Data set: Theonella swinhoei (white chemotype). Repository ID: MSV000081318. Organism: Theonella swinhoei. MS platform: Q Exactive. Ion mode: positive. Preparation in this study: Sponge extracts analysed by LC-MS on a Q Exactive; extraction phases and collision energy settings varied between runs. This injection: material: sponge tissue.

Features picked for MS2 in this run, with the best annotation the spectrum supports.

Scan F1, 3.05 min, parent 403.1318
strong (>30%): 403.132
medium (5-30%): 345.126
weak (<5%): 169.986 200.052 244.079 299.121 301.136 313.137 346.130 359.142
C14H24N2O10, seen as [M+Na]+. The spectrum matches EGTA, O=C(O)CN(CCOCCOCCN(CC(=O)O)CC(=O)O)CC(=O)O (MSI level 2). Stereochemistry is not determined.
Peak formulas, by exact mass: m/z 403.132 C14H24N2NaO10+ precursor; m/z 313.137 C12H22N2NaO6+ (loss of C2H2O4); m/z 299.121 C11H20N2NaO6+ (loss of C3H4O4); m/z 244.079 C8H15NNaO6+ (loss of C6H9NO4)

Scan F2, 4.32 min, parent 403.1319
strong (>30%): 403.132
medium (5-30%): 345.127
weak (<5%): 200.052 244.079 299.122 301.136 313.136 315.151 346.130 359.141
EGTA, C14H24N2O10, [M+Na]+, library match (level 2). SMILES O=C(O)CN(CCOCCOCCN(CC(=O)O)CC(=O)O)CC(=O)O Stereochemistry is not determined.
Peak formulas, by exact mass: m/z 403.132 C14H24N2NaO10+ precursor; m/z 345.127 C12H22N2NaO8+ (loss of C2H2O2); m/z 299.122 C11H20N2NaO6+ (loss of C3H4O4); m/z 244.079 C8H15NNaO6+ (loss of C6H9NO4)

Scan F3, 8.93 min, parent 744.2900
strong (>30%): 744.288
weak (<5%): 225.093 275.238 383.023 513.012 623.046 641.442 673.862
No confident match or formula.

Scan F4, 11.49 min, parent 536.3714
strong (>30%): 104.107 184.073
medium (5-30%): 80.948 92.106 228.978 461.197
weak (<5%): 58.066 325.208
Lipid: LPC 19:1 (C27H54NO7P, [M+H]+).
Peak formulas, by exact mass: m/z 184.073 C5H15NO4P+; m/z 104.107 C5H14NO+

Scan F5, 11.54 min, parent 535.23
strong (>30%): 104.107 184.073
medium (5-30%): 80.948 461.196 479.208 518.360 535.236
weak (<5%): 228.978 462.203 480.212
Not annotated.

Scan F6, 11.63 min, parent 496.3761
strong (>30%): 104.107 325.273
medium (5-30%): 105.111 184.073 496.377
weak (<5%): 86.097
No annotation.

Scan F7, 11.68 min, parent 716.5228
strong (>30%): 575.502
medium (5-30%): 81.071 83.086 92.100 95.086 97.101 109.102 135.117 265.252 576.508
Level 3: PE 34:2 | C39H74NO8P | [M+H]+.
Peak formulas, by exact mass: m/z 135.117 C10H15+; m/z 109.102 C8H13+; m/z 97.101 C7H13+; m/z 95.086 C7H11+; m/z 83.086 C6H11+; m/z 81.071 C6H9+

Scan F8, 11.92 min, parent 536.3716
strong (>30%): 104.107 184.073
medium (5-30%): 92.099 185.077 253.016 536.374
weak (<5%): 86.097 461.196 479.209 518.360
lysophosphatidylcholine; LPC 19:1; C27H54NO7P; [M+H]+.
Peak formulas, by exact mass: m/z 536.374 C27H55NO7P+ precursor; m/z 184.073 C5H15NO4P+; m/z 104.107 C5H14NO+

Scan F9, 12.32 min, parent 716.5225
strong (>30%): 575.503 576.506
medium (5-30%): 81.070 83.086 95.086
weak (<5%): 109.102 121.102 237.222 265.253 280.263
Level 3: PE 34:2 | C39H74NO8P | [M+H]+.
Peak formulas, by exact mass: m/z 265.253 C18H33O+; m/z 237.222 C16H29O+; m/z 121.102 C9H13+; m/z 109.102 C8H13+; m/z 95.086 C7H11+; m/z 83.086 C6H11+; m/z 81.070 C6H9+

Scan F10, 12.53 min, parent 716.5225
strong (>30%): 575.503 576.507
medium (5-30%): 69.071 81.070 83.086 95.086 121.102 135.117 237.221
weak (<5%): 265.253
Fragments are those of a phosphatidylethanolamine. Mass fits PE 34:2, C39H74NO8P, as [M+H]+. Only the total of carbons and double bonds is known.
Peak formulas, by exact mass: m/z 575.503 C37H67O4+ (loss of C2H8NO4P); m/z 265.253 C18H33O+; m/z 135.117 C10H15+; m/z 121.102 C9H13+; m/z 95.086 C7H11+; m/z 83.086 C6H11+; m/z 81.070 C6H9+; m/z 69.071 C5H9+

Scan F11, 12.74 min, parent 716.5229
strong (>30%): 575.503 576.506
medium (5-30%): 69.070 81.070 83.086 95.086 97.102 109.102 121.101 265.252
PE 34:2, C39H74NO8P, [M+H]+; phosphatidylethanolamine by its class-specific fragments. Only the total of carbons and double bonds is known.
Peak formulas, by exact mass: m/z 575.503 C37H67O4+ (loss of C2H8NO4P); m/z 121.101 C9H13+; m/z 109.102 C8H13+; m/z 97.102 C7H13+; m/z 95.086 C7H11+; m/z 83.086 C6H11+; m/z 81.070 C6H9+; m/z 69.070 C5H9+

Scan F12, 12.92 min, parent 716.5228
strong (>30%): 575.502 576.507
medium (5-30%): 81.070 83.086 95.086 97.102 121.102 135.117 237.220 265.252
phosphatidylethanolamine; PE 34:2; C39H74NO8P; [M+H]+.
Peak formulas, by exact mass: m/z 265.252 C18H33O+; m/z 135.117 C10H15+; m/z 121.102 C9H13+; m/z 97.102 C7H13+; m/z 95.086 C7H11+; m/z 83.086 C6H11+; m/z 81.070 C6H9+

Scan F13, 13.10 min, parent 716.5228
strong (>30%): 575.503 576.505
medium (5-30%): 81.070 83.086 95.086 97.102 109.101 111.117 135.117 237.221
[M+H]+ of PE 34:2, C39H74NO8P (rule-based lipid annotation). Sum composition; the individual chains are not resolved.
Peak formulas, by exact mass: m/z 575.503 C37H67O4+ (loss of C2H8NO4P); m/z 237.221 C16H29O+; m/z 135.117 C10H15+; m/z 111.117 C8H15+; m/z 109.101 C8H13+; m/z 97.102 C7H13+; m/z 95.086 C7H11+; m/z 83.086 C6H11+; m/z 81.070 C6H9+

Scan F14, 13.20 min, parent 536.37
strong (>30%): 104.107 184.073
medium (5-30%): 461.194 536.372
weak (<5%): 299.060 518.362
[M+H]+ of LPC 19:1, C27H54NO7P (rule-based lipid annotation).
Peak formulas, by exact mass: m/z 536.372 C27H55NO7P+ precursor; m/z 184.073 C5H15NO4P+; m/z 104.107 C5H14NO+

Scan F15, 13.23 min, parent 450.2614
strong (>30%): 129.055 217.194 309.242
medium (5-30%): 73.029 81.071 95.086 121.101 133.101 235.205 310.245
LPE 16:2, C21H40NO7P, [M+H]+; lysophosphatidylethanolamine by its class-specific fragments. The chain is known only by its carbons and double bonds.
Peak formulas, by exact mass: m/z 133.101 C10H13+; m/z 129.055 C6H9O3+; m/z 121.101 C9H13+; m/z 95.086 C7H11+; m/z 81.071 C6H9+; m/z 73.029 C3H5O2+

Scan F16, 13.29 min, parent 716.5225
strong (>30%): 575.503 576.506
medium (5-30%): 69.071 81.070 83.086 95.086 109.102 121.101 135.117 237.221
PE 34:2, C39H74NO8P, [M+H]+; phosphatidylethanolamine by its class-specific fragments. Sum composition; the individual chains are not resolved.
Peak formulas, by exact mass: m/z 135.117 C10H15+; m/z 121.101 C9H13+; m/z 109.102 C8H13+; m/z 95.086 C7H11+; m/z 83.086 C6H11+; m/z 81.070 C6H9+; m/z 69.071 C5H9+

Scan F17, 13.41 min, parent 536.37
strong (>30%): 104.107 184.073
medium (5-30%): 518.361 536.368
Level 3: LPC 19:1 | C27H54NO7P | [M+H]+.
Peak formulas, by exact mass: m/z 536.368 C27H55NO7P+ precursor; m/z 518.361 C27H53NO6P+ (loss of H2O); m/z 184.073 C5H15NO4P+; m/z 104.107 C5H14NO+

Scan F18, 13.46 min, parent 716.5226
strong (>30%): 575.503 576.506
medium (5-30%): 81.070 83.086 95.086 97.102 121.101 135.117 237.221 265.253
phosphatidylethanolamine; PE 34:2; C39H74NO8P; [M+H]+.
Peak formulas, by exact mass: m/z 265.253 C18H33O+; m/z 237.221 C16H29O+; m/z 135.117 C10H15+; m/z 121.101 C9H13+; m/z 97.102 C7H13+; m/z 95.086 C7H11+; m/z 83.086 C6H11+; m/z 81.070 C6H9+

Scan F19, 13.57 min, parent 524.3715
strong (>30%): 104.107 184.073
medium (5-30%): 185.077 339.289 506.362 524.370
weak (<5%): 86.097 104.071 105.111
lysophosphatidylcholine; LPC 18:0; C26H54NO7P; [M+H]+.
Peak formulas, by exact mass: m/z 524.370 C26H55NO7P+ precursor; m/z 506.362 C26H53NO6P+ (loss of H2O); m/z 339.289 C21H39O3+ (loss of C5H16NO4P); m/z 184.073 C5H15NO4P+; m/z 104.107 C5H14NO+; m/z 104.071 C4H10NO2+; m/z 86.097 C5H12N+

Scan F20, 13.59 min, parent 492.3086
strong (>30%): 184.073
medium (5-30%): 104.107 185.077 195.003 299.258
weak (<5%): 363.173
[M+H]+ of LPC 16:2, C24H46NO7P (rule-based lipid annotation). The chain is known only by its carbons and double bonds.
Peak formulas, by exact mass: m/z 184.073 C5H15NO4P+; m/z 104.107 C5H14NO+

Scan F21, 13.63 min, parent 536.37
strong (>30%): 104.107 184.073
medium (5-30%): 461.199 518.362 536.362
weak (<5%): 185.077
[M+H]+ of LPC 19:1, C27H54NO7P (rule-based lipid annotation). Double-bond position and branching are not determined.
Peak formulas, by exact mass: m/z 518.362 C27H53NO6P+ (loss of H2O); m/z 184.073 C5H15NO4P+; m/z 104.107 C5H14NO+

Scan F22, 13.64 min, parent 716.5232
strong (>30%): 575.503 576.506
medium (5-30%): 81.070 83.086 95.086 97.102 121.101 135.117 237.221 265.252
Lipid: PE 34:2 (C39H74NO8P, [M+H]+). Sum composition; the individual chains are not resolved.
Peak formulas, by exact mass: m/z 575.503 C37H67O4+ (loss of C2H8NO4P); m/z 237.221 C16H29O+; m/z 135.117 C10H15+; m/z 121.101 C9H13+; m/z 97.102 C7H13+; m/z 95.086 C7H11+; m/z 83.086 C6H11+; m/z 81.070 C6H9+

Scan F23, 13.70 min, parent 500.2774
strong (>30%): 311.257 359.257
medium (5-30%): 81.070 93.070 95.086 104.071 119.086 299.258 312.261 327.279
Fragments are those of a lysophosphatidylethanolamine. Mass fits LPE 20:5, C25H42NO7P, as [M+H]+. Double-bond position and branching are not determined.
Peak formulas, by exact mass: m/z 299.258 C18H35O3+; m/z 119.086 C9H11+; m/z 104.071 C4H10NO2+; m/z 95.086 C7H11+; m/z 93.070 C7H9+; m/z 81.070 C6H9+

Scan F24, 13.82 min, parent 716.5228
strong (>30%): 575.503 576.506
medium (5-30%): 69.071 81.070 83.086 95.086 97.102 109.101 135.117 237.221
PE 34:2, C39H74NO8P, [M+H]+; phosphatidylethanolamine by its class-specific fragments. Sum composition; the individual chains are not resolved.
Peak formulas, by exact mass: m/z 135.117 C10H15+; m/z 109.101 C8H13+; m/z 97.102 C7H13+; m/z 95.086 C7H11+; m/z 83.086 C6H11+; m/z 81.070 C6H9+; m/z 69.071 C5H9+

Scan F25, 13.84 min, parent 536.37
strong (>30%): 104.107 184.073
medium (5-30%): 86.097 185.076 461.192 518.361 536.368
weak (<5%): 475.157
Level 3: LPC 19:1 | C27H54NO7P | [M+H]+. Double-bond position and branching are not determined.
Peak formulas, by exact mass: m/z 536.368 C27H55NO7P+ precursor; m/z 518.361 C27H53NO6P+ (loss of H2O); m/z 184.073 C5H15NO4P+; m/z 104.107 C5H14NO+; m/z 86.097 C5H12N+

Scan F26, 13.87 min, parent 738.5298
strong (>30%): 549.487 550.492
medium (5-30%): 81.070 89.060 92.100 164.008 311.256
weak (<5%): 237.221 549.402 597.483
Lipid: PG 32:1 (C38H73O10P, [M+NH4]+). Sum composition; the individual chains are not resolved.
Peak formulas, by exact mass: m/z 549.487 C35H65O4+ (loss of C3H12NO6P); m/z 237.221 C16H29O+; m/z 81.070 C6H9+

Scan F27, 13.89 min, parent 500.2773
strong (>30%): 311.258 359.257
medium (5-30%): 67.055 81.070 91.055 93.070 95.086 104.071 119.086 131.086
LPE 20:5, C25H42NO7P, [M+H]+; lysophosphatidylethanolamine by its class-specific fragments.
Peak formulas, by exact mass: m/z 131.086 C10H11+; m/z 119.086 C9H11+; m/z 104.071 C4H10NO2+; m/z 95.086 C7H11+; m/z 93.070 C7H9+; m/z 91.055 C7H7+; m/z 81.070 C6H9+; m/z 67.055 C5H7+

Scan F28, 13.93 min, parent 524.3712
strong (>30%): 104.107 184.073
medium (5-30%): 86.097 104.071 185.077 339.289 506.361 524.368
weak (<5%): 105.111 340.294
Level 3: LPC 18:0 | C26H54NO7P | [M+H]+. Branching and the place of the chain on the backbone are not determined.
Peak formulas, by exact mass: m/z 524.368 C26H55NO7P+ precursor; m/z 506.361 C26H53NO6P+ (loss of H2O); m/z 184.073 C5H15NO4P+; m/z 104.107 C5H14NO+; m/z 104.071 C4H10NO2+; m/z 86.097 C5H12N+

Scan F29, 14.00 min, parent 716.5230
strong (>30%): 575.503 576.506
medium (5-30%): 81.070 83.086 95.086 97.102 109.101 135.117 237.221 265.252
Lipid: PE 34:2 (C39H74NO8P, [M+H]+). Sum composition; the individual chains are not resolved.
Peak formulas, by exact mass: m/z 575.503 C37H67O4+ (loss of C2H8NO4P); m/z 265.252 C18H33O+; m/z 135.117 C10H15+; m/z 109.101 C8H13+; m/z 97.102 C7H13+; m/z 95.086 C7H11+; m/z 83.086 C6H11+; m/z 81.070 C6H9+

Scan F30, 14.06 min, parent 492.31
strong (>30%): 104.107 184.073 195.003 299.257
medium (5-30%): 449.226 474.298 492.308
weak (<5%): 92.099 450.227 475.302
lysophosphatidylcholine; LPC 16:2; C24H46NO7P; [M+H]+.
Peak formulas, by exact mass: m/z 492.308 C24H47NO7P+ precursor; m/z 474.298 C24H45NO6P+ (loss of H2O); m/z 184.073 C5H15NO4P+; m/z 104.107 C5H14NO+
